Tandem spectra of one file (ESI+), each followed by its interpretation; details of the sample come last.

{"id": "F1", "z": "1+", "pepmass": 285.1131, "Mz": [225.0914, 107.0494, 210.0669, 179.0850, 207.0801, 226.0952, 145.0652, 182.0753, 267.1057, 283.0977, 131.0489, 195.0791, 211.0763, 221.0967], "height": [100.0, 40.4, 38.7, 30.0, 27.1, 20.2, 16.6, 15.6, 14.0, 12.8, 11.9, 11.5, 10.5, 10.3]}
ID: Likely formula C17H16O4 ([M+H]+, ion C17H17O4+). Observed at 202 s.
Assigned peaks: m/z 225.0914 C15H13O2+ | m/z 221.0967 C16H13O+ | m/z 211.0763 C14H11O2+ | m/z 210.0669 C14H10O2+• | m/z 207.0801 C15H11O+ | m/z 179.0850 C14H11+ | m/z 145.0652 C10H9O+ | m/z 131.0489 C9H7O+ | m/z 107.0494 C7H7O+

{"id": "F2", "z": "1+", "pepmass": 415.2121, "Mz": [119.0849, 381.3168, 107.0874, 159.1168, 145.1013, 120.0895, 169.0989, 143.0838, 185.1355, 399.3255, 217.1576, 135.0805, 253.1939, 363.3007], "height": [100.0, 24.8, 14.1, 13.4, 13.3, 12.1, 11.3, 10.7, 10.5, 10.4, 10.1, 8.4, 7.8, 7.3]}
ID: Ion formula C24H31O6+; adduct and structure open. Observed at 354 s.
Assigned peaks: m/z 159.1168 C12H15+ | m/z 145.1013 C11H13+ | m/z 135.0805 C9H11O+ | m/z 119.0849 C9H11+

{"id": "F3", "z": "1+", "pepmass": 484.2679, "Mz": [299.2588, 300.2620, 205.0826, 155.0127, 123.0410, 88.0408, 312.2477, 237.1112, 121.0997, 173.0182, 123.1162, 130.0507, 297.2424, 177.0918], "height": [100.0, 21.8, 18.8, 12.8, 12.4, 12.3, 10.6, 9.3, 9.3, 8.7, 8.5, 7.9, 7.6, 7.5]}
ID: Ion formula C21H43NO9P+; adduct and structure open. Observed at 362 s.
Assigned peaks: m/z 299.2588 C18H35O3+ | m/z 297.2424 C18H33O3+ | m/z 177.0918 C11H13O2+ | m/z 130.0507 C5H8NO3+ | m/z 123.1162 C9H15+

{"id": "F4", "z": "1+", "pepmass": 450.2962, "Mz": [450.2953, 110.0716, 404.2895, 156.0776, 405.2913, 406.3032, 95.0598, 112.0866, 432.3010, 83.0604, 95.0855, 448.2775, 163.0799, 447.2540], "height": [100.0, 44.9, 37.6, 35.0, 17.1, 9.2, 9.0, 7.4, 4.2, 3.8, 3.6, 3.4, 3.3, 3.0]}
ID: Likely formula C24H39N3O5 ([M+H]+, ion C24H40N3O5+). Observed at 255 s.
Assigned peaks: m/z 450.2953 C24H40N3O5+ (precursor) | m/z 404.2895 C23H38N3O3+ | m/z 156.0776 C6H10N3O2+ | m/z 112.0866 C5H10N3+ | m/z 110.0716 C5H8N3+ | m/z 95.0855 C7H11+ | m/z 95.0598 C5H7N2+ | m/z 83.0604 C4H7N2+

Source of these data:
Sample origin: Ceratotherium simum simum
MS platform: maXis
Preparation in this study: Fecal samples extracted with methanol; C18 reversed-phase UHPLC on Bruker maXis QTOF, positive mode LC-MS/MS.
Material: feces
Method: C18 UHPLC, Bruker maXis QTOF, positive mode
Extract: methanol
Study: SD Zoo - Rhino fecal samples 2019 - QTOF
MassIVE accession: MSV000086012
